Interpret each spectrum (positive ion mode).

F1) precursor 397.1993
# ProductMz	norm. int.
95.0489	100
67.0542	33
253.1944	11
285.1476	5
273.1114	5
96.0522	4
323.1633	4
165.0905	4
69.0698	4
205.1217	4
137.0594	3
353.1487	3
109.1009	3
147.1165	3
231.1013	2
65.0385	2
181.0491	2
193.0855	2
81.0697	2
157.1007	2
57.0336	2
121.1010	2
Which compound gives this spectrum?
Tentative composition C24H29O5+. Estimated probability 0.79. Retention 375 s.
Peak assignments: 67.0542 = C5H7+; 95.0489 = C6H7O+; 253.1944 = C19H25+; 273.1114 = C16H17O4+; 285.1476 = C18H21O3+; 323.1633 = C21H23O3+

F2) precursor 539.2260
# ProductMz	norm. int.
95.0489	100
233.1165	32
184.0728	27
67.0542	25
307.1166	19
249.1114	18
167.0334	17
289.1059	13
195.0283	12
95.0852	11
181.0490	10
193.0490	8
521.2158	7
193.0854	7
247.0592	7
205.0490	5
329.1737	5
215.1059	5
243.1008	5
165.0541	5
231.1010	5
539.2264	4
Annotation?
Composition C30H35O9+; not identified further. Estimated probability 1.00. Retention 361 s.
Peak assignments: 67.0542 = C5H7+; 95.0489 = C6H7O+; 95.0852 = C7H11+; 165.0541 = C9H9O3+; 167.0334 = C8H7O4+; 181.0490 = C9H9O4+; 184.0728 = C9H12O4+•; 193.0490 = C10H9O4+; 193.0854 = C11H13O3+; 195.0283 = C9H7O5+; 205.0490 = C11H9O4+; 215.1059 = C14H15O2+; 231.1010 = C14H15O3+; 233.1165 = C14H17O3+; 243.1008 = C15H15O3+; 247.0592 = C13H11O5+; 249.1114 = C14H17O4+; 289.1059 = C16H17O5+; 307.1166 = C16H19O6+; 329.1737 = C20H25O4+; 521.2158 = C30H33O8+; 539.2264 = C30H35O9+ (precursor)

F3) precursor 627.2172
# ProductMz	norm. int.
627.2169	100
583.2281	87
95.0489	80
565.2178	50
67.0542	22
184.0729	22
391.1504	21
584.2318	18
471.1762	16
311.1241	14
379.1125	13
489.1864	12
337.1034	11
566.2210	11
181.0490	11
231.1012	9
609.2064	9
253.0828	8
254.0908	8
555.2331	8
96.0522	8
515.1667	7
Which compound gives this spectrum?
C34H36NaO10+; most likely C34H36O10 as [M+Na]+. No structure assigned. Estimated probability 0.97. Retention 374 s.
Peak assignments: 67.0542 = C5H7+; 95.0489 = C6H7O+; 181.0490 = C9H9O4+; 184.0729 = C9H12O4+•; 231.1012 = C14H15O3+; 253.0828 = C14H14NaO3+; 311.1241 = C17H20NaO4+; 337.1034 = C18H18NaO5+; 391.1504 = C22H24NaO5+; 471.1762 = C27H28NaO6+; 489.1864 = C27H30NaO7+; 555.2331 = C32H36NaO7+; 565.2178 = C33H34NaO7+; 583.2281 = C33H36NaO8+; 609.2064 = C34H34NaO9+; 627.2169 = C34H36NaO10+ (precursor)

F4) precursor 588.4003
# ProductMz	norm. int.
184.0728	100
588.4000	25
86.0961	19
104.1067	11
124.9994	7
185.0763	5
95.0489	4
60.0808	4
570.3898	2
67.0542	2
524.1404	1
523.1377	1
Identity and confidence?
Fragments are those of a lysophosphatidylcholine. Mass fits LPC 23:3, C31H58NO7P, as [M+H]+. Retention 364 s.
Peak assignments: 60.0808 = C3H10N+; 86.0961 = C5H12N+; 95.0489 = C6H7O+; 104.1067 = C5H14NO+; 124.9994 = C2H6O4P+; 184.0728 = C5H15NO4P+; 588.4000 = C31H59NO7P+ (precursor)

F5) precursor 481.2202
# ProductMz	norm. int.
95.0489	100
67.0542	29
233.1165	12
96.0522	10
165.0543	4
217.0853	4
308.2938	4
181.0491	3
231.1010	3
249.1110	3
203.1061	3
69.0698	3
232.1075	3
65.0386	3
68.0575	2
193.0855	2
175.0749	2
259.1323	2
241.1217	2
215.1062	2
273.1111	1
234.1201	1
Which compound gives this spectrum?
Composition C28H33O7+; not identified further. Estimated probability 1.00. Retention 376 s.
Peak assignments: 67.0542 = C5H7+; 95.0489 = C6H7O+; 165.0543 = C9H9O3+; 233.1165 = C14H17O3+
Possible structures for C28H32O7 [M+H]+ (probability): CC=CC=CC(=O)C12C(=O)C(C)=C(O)C(C)(O)C1C1C(=C(O)C=CC=CC)C(=O)C2(C)C(=O)C1C (in silico): 0.08; CC=CC=CC(=O)C12C(=O)C(C)=CC(C)(O)C1C1C(=C(O)C=CC=CC)C(=O)C2(C)C(=O)C1(C)O: 0.06; something else: 0.86

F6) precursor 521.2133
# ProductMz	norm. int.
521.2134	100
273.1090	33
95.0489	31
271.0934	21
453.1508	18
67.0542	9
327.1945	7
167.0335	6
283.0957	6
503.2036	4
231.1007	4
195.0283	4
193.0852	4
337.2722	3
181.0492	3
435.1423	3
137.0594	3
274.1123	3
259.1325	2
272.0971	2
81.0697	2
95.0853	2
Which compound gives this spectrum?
C28H34NaO8+; most likely C28H34O8 as [M+Na]+. No structure assigned. Estimated probability 0.99. Retention 358 s.
Peak assignments: 67.0542 = C5H7+; 81.0697 = C6H9+; 95.0489 = C6H7O+; 95.0853 = C7H11+; 137.0594 = C8H9O2+; 167.0335 = C8H7O4+; 181.0492 = C9H9O4+; 193.0852 = C11H13O3+; 195.0283 = C9H7O5+; 231.1007 = C14H15O3+; 259.1325 = C16H19O3+; 271.0934 = C14H16NaO4+; 273.1090 = C14H18NaO4+; 283.0957 = C17H15O4+; 327.1945 = C21H27O3+; 453.1508 = C23H26NaO8+; 503.2036 = C28H32NaO7+; 521.2134 = C28H34NaO8+ (precursor)

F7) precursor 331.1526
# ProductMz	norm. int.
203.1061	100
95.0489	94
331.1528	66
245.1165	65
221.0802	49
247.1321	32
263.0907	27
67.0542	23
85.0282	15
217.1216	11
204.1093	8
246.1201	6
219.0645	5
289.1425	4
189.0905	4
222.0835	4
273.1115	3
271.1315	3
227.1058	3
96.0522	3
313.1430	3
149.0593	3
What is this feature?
Composition C19H23O5+; not identified further. Estimated probability 1.00. Retention 364 s.
Peak assignments: 67.0542 = C5H7+; 85.0282 = C4H5O2+; 95.0489 = C6H7O+; 203.1061 = C13H15O2+; 217.1216 = C14H17O2+; 219.0645 = C12H11O4+; 221.0802 = C12H13O4+; 245.1165 = C15H17O3+; 247.1321 = C15H19O3+; 263.0907 = C14H15O5+; 331.1528 = C19H23O5+ (precursor)

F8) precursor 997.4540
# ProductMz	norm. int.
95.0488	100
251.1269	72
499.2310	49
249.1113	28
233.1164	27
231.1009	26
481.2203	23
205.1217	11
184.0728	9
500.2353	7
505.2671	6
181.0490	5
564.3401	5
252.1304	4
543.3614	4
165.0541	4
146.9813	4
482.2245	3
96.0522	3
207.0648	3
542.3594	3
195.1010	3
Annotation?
No confident match or formula. Retention 384 s.

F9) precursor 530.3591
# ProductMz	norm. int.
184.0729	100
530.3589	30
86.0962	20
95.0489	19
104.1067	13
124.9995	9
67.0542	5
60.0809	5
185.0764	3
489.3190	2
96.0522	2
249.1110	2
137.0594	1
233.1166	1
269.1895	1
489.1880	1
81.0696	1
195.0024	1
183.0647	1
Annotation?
Composition C28H53NO6P+; not identified further. Estimated probability 0.94. Retention 377 s.
Peak assignments: 60.0809 = C3H10N+; 67.0542 = C5H7+; 86.0962 = C5H12N+; 95.0489 = C6H7O+; 104.1067 = C5H14NO+; 124.9995 = C2H6O4P+; 184.0729 = C5H15NO4P+; 530.3589 = C28H53NO6P+ (precursor)

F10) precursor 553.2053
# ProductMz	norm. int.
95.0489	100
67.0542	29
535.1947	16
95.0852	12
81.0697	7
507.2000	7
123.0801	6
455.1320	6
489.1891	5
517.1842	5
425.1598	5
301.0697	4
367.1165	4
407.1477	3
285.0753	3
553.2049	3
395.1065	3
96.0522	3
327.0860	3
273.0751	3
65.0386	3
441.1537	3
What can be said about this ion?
Composition C30H33O10+; not identified further. Estimated probability 0.99. Retention 363 s.
Peak assignments: 67.0542 = C5H7+; 81.0697 = C6H9+; 95.0489 = C6H7O+; 95.0852 = C7H11+; 123.0801 = C8H11O+; 301.0697 = C16H13O6+; 367.1165 = C21H19O6+; 425.1598 = C24H25O7+; 455.1320 = C24H23O9+; 489.1891 = C29H29O7+; 507.2000 = C29H31O8+; 517.1842 = C30H29O8+; 535.1947 = C30H31O9+; 553.2049 = C30H33O10+ (precursor)

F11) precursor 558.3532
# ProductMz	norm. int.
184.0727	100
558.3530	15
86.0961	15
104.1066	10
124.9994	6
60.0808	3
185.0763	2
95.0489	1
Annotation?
Fragments are those of a lysophosphatidylcholine. Mass fits LPC 21:4, C29H52NO7P, as [M+H]+. Retention 371 s.
Peak assignments: 86.0961 = C5H12N+; 104.1066 = C5H14NO+; 124.9994 = C2H6O4P+; 184.0727 = C5H15NO4P+; 558.3530 = C29H53NO7P+ (precursor)

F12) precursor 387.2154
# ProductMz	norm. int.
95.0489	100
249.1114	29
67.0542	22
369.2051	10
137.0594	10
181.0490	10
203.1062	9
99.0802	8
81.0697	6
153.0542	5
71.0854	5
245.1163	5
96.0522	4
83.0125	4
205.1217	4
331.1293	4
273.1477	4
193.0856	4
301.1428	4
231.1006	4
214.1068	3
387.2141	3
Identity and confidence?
Composition C23H31O5+; not identified further. Estimated probability 1.00. Retention 377 s.
Peak assignments: 67.0542 = C5H7+; 71.0854 = C5H11+; 81.0697 = C6H9+; 83.0125 = C4H3O2+; 95.0489 = C6H7O+; 99.0802 = C6H11O+; 137.0594 = C8H9O2+; 153.0542 = C8H9O3+; 181.0490 = C9H9O4+; 203.1062 = C13H15O2+; 205.1217 = C13H17O2+; 245.1163 = C15H17O3+; 249.1114 = C14H17O4+; 369.2051 = C23H29O4+; 387.2141 = C23H31O5+ (precursor)

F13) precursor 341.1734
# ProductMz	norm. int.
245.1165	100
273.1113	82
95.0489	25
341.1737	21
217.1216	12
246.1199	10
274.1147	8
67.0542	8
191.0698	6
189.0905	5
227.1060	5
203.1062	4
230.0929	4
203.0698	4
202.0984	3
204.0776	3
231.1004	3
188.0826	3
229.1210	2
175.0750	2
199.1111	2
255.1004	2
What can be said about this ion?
Tentative composition C21H25O4+. Estimated probability 0.75. Retention 366 s.
Peak assignments: 67.0542 = C5H7+; 95.0489 = C6H7O+; 189.0905 = C12H13O2+; 191.0698 = C11H11O3+; 203.1062 = C13H15O2+; 217.1216 = C14H17O2+; 227.1060 = C15H15O2+; 245.1165 = C15H17O3+; 273.1113 = C16H17O4+; 341.1737 = C21H25O4+ (precursor)

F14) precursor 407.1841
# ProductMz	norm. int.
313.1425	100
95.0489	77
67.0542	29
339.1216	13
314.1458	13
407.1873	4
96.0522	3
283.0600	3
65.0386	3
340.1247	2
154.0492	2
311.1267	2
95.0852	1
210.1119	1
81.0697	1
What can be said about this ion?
Tentative composition C25H27O5+. Estimated probability 0.64. Retention 377 s.
Peak assignments: 67.0542 = C5H7+; 95.0489 = C6H7O+; 313.1425 = C19H21O4+; 339.1216 = C20H19O5+; 407.1873 = C25H27O5+ (precursor)

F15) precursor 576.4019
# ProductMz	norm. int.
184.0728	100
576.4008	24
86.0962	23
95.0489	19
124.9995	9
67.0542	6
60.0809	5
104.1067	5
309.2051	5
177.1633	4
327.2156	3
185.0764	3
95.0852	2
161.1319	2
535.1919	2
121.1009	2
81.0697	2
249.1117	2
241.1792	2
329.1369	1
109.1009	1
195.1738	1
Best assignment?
Level 3: LPC 22:2 | C30H58NO7P | [M+H]+. Double-bond position and branching are not determined. Retention 370 s.
Peak assignments: 60.0809 = C3H10N+; 67.0542 = C5H7+; 86.0962 = C5H12N+; 95.0489 = C6H7O+; 104.1067 = C5H14NO+; 124.9995 = C2H6O4P+; 184.0728 = C5H15NO4P+; 309.2051 = C18H29O4+; 576.4008 = C30H59NO7P+ (precursor)

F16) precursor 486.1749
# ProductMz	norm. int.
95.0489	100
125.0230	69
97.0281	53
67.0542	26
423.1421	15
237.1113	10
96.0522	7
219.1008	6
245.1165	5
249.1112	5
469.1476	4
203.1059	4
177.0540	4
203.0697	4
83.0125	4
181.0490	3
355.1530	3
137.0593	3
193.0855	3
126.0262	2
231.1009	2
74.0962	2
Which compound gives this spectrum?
C25H28NO9+; most likely C25H24O9 as [M+NH4]+. No structure assigned. Estimated probability 0.98. Retention 362 s.
Peak assignments: 67.0542 = C5H7+; 95.0489 = C6H7O+; 97.0281 = C5H5O2+; 125.0230 = C6H5O3+; 203.1059 = C13H15O2+; 219.1008 = C13H15O3+; 237.1113 = C13H17O4+; 245.1165 = C15H17O3+; 249.1112 = C14H17O4+; 423.1421 = C24H23O7+; 469.1476 = C25H25O9+

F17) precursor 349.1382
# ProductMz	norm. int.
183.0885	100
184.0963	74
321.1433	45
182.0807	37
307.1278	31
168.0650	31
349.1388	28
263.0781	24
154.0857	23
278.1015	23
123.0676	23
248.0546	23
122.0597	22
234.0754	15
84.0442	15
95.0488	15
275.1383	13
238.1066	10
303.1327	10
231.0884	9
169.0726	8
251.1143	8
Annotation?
Composition C17H21N2O6+; not identified further. Estimated probability 0.98. Retention 361 s.
Peak assignments: 84.0442 = C4H6NO+; 95.0488 = C6H7O+; 122.0597 = C7H8NO+; 123.0676 = C7H9NO+•; 154.0857 = C8H12NO2+; 168.0650 = C8H10NO3+; 182.0807 = C9H12NO3+; 183.0885 = C9H13NO3+•; 184.0963 = C9H14NO3+; 234.0754 = C12H12NO4+; 238.1066 = C12H16NO4+; 248.0546 = C12H10NO5+; 263.0781 = C13H13NO5+•; 275.1383 = C15H19N2O3+; 278.1015 = C14H16NO5+; 303.1327 = C16H19N2O4+; 307.1278 = C15H19N2O5+; 321.1433 = C16H21N2O5+; 349.1388 = C17H21N2O6+ (precursor)

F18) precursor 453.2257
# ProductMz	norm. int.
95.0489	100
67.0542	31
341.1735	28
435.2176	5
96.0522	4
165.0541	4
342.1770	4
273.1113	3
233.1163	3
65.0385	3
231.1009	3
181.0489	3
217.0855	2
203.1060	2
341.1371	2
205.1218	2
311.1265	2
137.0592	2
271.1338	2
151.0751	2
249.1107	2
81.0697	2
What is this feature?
Composition C27H33O6+; not identified further. Estimated probability 0.99. Retention 375 s.
Peak assignments: 67.0542 = C5H7+; 95.0489 = C6H7O+; 165.0541 = C9H9O3+; 341.1735 = C21H25O4+

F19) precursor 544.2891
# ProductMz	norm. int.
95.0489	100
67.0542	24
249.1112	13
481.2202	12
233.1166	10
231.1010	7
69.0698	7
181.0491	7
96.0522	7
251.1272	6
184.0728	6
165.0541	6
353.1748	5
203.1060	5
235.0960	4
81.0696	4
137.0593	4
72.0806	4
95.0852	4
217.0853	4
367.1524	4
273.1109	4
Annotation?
Composition C30H42NO8+; not identified further. Estimated probability 0.98. Retention 358 s.
Peak assignments: 67.0542 = C5H7+; 69.0698 = C5H9+; 81.0696 = C6H9+; 95.0489 = C6H7O+; 95.0852 = C7H11+; 137.0593 = C8H9O2+; 165.0541 = C9H9O3+; 181.0491 = C9H9O4+; 203.1060 = C13H15O2+; 231.1010 = C14H15O3+; 233.1166 = C14H17O3+; 235.0960 = C13H15O4+; 249.1112 = C14H17O4+; 251.1272 = C14H19O4+; 353.1748 = C22H25O4+; 481.2202 = C28H33O7+

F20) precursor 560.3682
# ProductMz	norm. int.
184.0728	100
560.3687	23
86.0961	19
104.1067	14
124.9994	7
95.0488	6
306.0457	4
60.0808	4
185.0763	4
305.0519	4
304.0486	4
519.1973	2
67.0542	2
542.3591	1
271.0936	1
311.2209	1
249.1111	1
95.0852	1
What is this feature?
lysophosphatidylcholine; LPC 21:3; C29H54NO7P; [M+H]+. Retention 362 s.
Peak assignments: 60.0808 = C3H10N+; 86.0961 = C5H12N+; 95.0488 = C6H7O+; 104.1067 = C5H14NO+; 124.9994 = C2H6O4P+; 184.0728 = C5H15NO4P+; 560.3687 = C29H55NO7P+ (precursor)

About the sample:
Organism listed for the study: Alternaria
Instrument: Q Exactive
Study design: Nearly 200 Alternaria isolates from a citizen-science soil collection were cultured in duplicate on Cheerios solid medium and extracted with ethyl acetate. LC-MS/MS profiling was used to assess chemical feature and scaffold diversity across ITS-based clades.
Material: fungal culture extract
Method: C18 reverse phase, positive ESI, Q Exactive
Extract: ethyl acetate
Time: 3 weeks
Dataset: Chemical and Genetic Fungal Diversity
Tags: LCMS, ALTERNARIA
Repository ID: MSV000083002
